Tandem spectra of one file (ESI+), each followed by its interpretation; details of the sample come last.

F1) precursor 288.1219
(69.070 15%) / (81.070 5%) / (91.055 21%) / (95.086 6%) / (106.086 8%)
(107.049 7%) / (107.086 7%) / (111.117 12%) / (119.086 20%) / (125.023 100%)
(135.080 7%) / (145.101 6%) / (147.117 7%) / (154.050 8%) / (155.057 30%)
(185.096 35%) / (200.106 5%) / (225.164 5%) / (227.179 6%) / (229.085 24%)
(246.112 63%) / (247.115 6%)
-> [M+H]+ of C16H17NO4. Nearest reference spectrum Pyrophen, c1ccc(CC(NC(C)=O)c2cc(OC)cc(=O)o2)cc1; the fit is partial, so an isomer is as likely. Belongs to Phenylpropanoids and polyketides > Kavalactones. Observed at 8.2 min.
Peak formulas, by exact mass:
91.055 C7H7+
125.023 C6H5O3+
154.050 C7H8NO3+
155.057 C7H9NO3+•
185.096 C13H13O+
200.106 C13H14NO+ (C3H4O3 lost)
229.085 C14H13O3+ (C2H5NO lost)
246.112 C14H16NO3+ (C2H2O lost)

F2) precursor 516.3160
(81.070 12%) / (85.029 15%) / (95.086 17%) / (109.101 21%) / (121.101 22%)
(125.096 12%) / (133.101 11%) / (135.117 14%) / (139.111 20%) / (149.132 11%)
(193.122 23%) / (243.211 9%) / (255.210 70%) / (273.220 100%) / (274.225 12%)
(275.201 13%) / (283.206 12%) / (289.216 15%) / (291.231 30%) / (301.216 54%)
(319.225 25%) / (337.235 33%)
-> Ion C26H46NO9+, likely [M+NH4]+ of C26H42O9; structure open. Likely class: Prenol lipids. Confidence 0.98. Observed at 8.2 min.
Peak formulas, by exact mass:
81.070 C6H9+
85.029 C4H5O2+
95.086 C7H11+
109.101 C8H13+
121.101 C9H13+
125.096 C8H13O+
133.101 C10H13+
135.117 C10H15+
139.111 C9H15O+
149.132 C11H17+
193.122 C12H17O2+
243.211 C18H27+
255.210 C19H27+
273.220 C19H29O+
275.201 C18H27O2+
283.206 C20H27O+
289.216 C19H29O2+
291.231 C19H31O2+

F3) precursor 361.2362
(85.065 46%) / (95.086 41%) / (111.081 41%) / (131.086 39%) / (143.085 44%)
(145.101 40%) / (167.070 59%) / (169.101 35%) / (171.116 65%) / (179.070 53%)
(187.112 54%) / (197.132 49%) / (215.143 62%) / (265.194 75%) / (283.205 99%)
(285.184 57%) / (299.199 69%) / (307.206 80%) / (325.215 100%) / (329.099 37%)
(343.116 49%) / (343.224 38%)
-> Composition C22H33O4+; not identified further. Confidence 1.00. Observed at 8.2 min.
Peak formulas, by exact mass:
85.065 C5H9O+
95.086 C7H11+
111.081 C7H11O+
131.086 C10H11+
143.085 C11H11+
145.101 C11H13+
167.070 C9H11O3+
169.101 C13H13+
171.116 C13H15+
179.070 C10H11O3+
187.112 C13H15O+
197.132 C15H17+
215.143 C15H19O+
265.194 C20H25+ (C2H8O4 lost)
283.205 C20H27O+ (C2H6O3 lost)
285.184 C19H25O2+ (C3H8O2 lost)
299.199 C20H27O2+ (C2H6O2 lost)
307.206 C22H27O+ (3 H2O lost)
325.215 C22H29O2+ (2 H2O lost)

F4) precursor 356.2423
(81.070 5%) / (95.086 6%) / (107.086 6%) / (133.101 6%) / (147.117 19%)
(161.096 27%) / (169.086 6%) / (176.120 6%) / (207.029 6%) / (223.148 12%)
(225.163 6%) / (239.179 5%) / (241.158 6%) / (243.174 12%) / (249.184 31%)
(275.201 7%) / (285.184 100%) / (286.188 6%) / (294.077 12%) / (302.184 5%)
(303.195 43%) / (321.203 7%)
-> Ion C19H34NO5+, likely [M+NH4]+ of C19H30O5; structure open. Confidence 0.98. Observed at 8.3 min.
Peak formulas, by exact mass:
81.070 C6H9+
95.086 C7H11+
107.086 C8H11+
133.101 C10H13+
147.117 C11H15+
161.096 C11H13O+
169.086 C9H13O3+
223.148 C17H19+
225.163 C17H21+
239.179 C18H23+
241.158 C17H21O+
243.174 C17H23O+
249.184 C16H25O2+
275.201 C18H27O2+ (CH7NO3 lost)
285.184 C19H25O2+ (H9NO3 lost)
303.195 C19H27O3+ (2 H2O + NH3 lost)
Candidates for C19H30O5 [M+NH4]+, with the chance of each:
0.08 CCCCC(O)C=CC1C(O)CC(=O)C1CC=CCCCC(=O)O
0.05 CC1(C2CCC3(C)C(O)CCC3C2CC(=O)O)CCC(O)CC1=O
0.87 something else

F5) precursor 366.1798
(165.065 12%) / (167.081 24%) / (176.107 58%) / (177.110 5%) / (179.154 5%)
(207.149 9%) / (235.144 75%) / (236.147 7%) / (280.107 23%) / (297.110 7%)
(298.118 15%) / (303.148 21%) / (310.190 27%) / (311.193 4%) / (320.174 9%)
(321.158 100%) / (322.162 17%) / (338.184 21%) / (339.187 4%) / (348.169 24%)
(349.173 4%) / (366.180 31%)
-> Brevianamide A, C21H23N3O3, [M+H]+, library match (level 2). SMILES CC1(C)C2CC34CCCN3C(=O)C2(CC12Nc1ccccc1C2=O)NC4=O. Compound class: Organoheterocyclic compounds / Azaspirodecane derivatives. Observed at 8.2 min.
Peak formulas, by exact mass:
165.065 C8H9N2O2+
167.081 C8H11N2O2+
176.107 C11H14NO+
179.154 C11H19N2+
207.149 C12H19N2O+
235.144 C13H19N2O2+
280.107 C16H14N3O2+ (C5H10O lost)
298.118 C16H16N3O3+ (C5H8 lost)
303.148 C20H19N2O+ (CH5NO2 lost)
310.190 C19H24N3O+ (C2O2 lost)
320.174 C20H22N3O+ (CH2O2 lost)
321.158 C20H21N2O2+ (CH3NO lost)
348.169 C21H22N3O2+ (H2O lost)
366.180 precursor

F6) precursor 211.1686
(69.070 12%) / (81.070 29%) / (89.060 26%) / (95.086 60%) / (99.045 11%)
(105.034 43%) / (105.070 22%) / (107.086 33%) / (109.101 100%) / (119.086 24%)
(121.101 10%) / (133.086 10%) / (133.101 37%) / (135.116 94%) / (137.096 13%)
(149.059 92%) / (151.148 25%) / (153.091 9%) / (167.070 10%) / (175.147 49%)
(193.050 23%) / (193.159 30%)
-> Composition C13H23O2+; not identified further. Confidence 1.00. Observed at 8.3 min.
Peak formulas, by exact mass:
69.070 C5H9+
81.070 C6H9+
95.086 C7H11+
99.045 C5H7O2+
105.070 C8H9+
107.086 C8H11+
109.101 C8H13+
121.101 C9H13+ (C4H10O2 lost)
133.101 C10H13+ (C3H10O2 lost)
135.116 C10H15+ (C3H8O2 lost)
137.096 C9H13O+ (C4H10O lost)
151.148 C11H19+ (C2H4O2 lost)
153.091 C9H13O2+ (C4H10 lost)
175.147 C13H19+ (2 H2O lost)
193.159 C13H21O+ (H2O lost)

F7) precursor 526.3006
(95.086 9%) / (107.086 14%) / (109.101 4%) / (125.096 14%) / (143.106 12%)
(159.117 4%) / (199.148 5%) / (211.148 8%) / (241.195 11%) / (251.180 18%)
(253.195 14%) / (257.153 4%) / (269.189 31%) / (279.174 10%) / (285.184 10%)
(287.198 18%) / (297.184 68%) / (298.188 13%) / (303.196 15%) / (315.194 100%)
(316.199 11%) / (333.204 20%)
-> Ion C27H44NO9+, likely [M+NH4]+ of C27H40O9; structure open. Confidence 0.93. Observed at 8.3 min.
Peak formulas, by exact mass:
95.086 C7H11+
107.086 C8H11+
109.101 C8H13+
125.096 C8H13O+
143.106 C8H15O2+
159.117 C12H15+
199.148 C15H19+
211.148 C16H19+
241.195 C18H25+
251.180 C19H23+
253.195 C19H25+
257.153 C17H21O2+
269.189 C19H25O+
279.174 C20H23O+
285.184 C19H25O2+
303.196 C19H27O3+
315.194 C20H27O3+

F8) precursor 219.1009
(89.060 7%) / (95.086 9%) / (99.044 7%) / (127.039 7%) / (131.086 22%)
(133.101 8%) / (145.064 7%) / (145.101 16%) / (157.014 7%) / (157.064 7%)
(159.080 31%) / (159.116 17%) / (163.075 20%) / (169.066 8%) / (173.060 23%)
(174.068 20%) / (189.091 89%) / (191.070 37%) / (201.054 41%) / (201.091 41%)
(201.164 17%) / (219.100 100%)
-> Composition C13H15O3+; not identified further. Confidence 0.99. Observed at 8.1 min.
Peak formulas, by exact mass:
95.086 C7H11+
99.044 C5H7O2+
127.039 C6H7O3+ (C7H8 lost)
131.086 C10H11+ (C3H4O3 lost)
133.101 C10H13+ (C3H2O3 lost)
145.064 C10H9O+ (C3H6O2 lost)
145.101 C11H13+ (C2H2O3 lost)
157.064 C11H9O+ (C2H6O2 lost)
159.080 C11H11O+ (C2H4O2 lost)
163.075 C10H11O2+ (C3H4O lost)
169.066 C12H9O+ (CH6O2 lost)
173.060 C11H9O2+ (C2H6O lost)
174.068 C11H10O2+•
189.091 C12H13O2+ (CH2O lost)
191.070 C11H11O3+ (C2H4 lost)
201.091 C13H13O2+ (H2O lost)
219.100 precursor

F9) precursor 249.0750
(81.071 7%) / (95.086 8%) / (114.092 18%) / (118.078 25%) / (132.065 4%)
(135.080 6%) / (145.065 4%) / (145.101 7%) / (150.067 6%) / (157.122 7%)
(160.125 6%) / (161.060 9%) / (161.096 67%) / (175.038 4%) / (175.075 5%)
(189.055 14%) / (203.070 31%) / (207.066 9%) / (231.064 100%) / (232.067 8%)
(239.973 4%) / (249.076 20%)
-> Composition C13H13O5+; not identified further. Confidence 1.00. Observed at 8.2 min.
Peak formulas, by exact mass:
81.071 C6H9+
118.078 C9H10+•
135.080 C9H11O+
145.065 C10H9O+
161.060 C10H9O2+ (C3H4O3 lost)
161.096 C11H13O+ (C2O4 lost)
175.075 C11H11O2+ (C2H2O3 lost)
189.055 C11H9O3+ (C2H4O2 lost)
203.070 C12H11O3+ (CH2O2 lost)
207.066 C11H11O4+ (C2H2O lost)
231.064 C13H11O4+ (H2O lost)
249.076 precursor

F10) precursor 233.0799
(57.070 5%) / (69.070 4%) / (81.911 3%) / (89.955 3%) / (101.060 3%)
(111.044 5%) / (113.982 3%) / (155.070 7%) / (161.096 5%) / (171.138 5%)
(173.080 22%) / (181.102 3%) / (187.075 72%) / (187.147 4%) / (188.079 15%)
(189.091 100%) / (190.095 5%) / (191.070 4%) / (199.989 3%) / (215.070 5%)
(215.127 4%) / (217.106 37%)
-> Composition C13H13O4+; not identified further. Confidence 0.98. Observed at 8.3 min.
Peak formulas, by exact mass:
69.070 C5H9+
111.044 C6H7O2+
161.096 C11H13O+ (C2O3 lost)
187.075 C12H11O2+ (CH2O2 lost)
189.091 C12H13O2+ (CO2 lost)
191.070 C11H11O3+ (C2H2O lost)
215.070 C13H11O3+ (H2O lost)

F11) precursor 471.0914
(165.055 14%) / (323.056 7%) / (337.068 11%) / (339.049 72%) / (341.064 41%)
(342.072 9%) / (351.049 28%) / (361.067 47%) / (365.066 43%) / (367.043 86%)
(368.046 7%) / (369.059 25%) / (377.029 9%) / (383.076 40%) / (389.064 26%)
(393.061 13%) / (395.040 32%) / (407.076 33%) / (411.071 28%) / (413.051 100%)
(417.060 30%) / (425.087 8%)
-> Ion C23H19O11+, likely [M+H]+ of C23H18O11; structure open. Confidence 0.98. Observed at 8.3 min.
Peak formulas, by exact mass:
165.055 C9H9O3+
323.056 C18H11O6+
339.049 C18H11O7+
341.064 C18H13O7+
351.049 C19H11O7+
365.066 C20H13O7+
367.043 C19H11O8+
369.059 C19H13O8+
383.076 C20H15O8+ (C3H4O3 lost)
389.064 C22H13O7+ (CH6O4 lost)
393.061 C21H13O8+ (C2H6O3 lost)
395.040 C20H11O9+ (C3H8O2 lost)
407.076 C22H15O8+ (CH2O2 + H2O lost)
411.071 C21H15O9+ (C2H4O2 lost)
413.051 C20H13O10+ (C3H6O lost)
417.060 C23H13O8+ (3 H2O lost)
425.087 C22H17O9+ (CH2O2 lost)

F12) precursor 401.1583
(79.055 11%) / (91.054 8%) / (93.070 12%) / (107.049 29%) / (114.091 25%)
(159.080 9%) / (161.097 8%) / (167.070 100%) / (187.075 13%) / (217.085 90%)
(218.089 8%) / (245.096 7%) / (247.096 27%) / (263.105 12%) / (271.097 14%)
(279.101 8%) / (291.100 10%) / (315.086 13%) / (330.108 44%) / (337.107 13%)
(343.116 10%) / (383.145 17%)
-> Composition C22H25O7+; not identified further. Confidence 1.00. Observed at 8.2 min.
Peak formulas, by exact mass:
79.055 C6H7+
91.054 C7H7+
93.070 C7H9+
107.049 C7H7O+
159.080 C11H11O+
161.097 C11H13O+
167.070 C9H11O3+
187.075 C12H11O2+
217.085 C13H13O3+
247.096 C14H15O4+
263.105 C18H15O2+
271.097 C16H15O4+
279.101 C18H15O3+
291.100 C19H15O3+
315.086 C17H15O6+ (C5H10O lost)
337.107 C20H17O5+ (C2H8O2 lost)
343.116 C19H19O6+ (C3H6O lost)
Candidates, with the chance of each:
0.30 syringaresinol, COc1cc(C2OCC3C(c4cc(OC)c(O)c(OC)c4)OCC23)cc(OC)c1O as [M+H-H2O]+
0.07 C=C1C(=C)C(c2cc(OC)c(O)c(OC)c2)OC1c1cc(OC)c(O)c(OC)c1 as [M+H]+
0.63 something else

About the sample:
Organisms in the study include: Bacteria, Fungi
Instrument: Q Exactive Plus
Setting: high humidity chamber (94% relative humidity)
Material: building material coupon swab
Study: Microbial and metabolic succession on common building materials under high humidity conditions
Tags: metabolomics, built environment
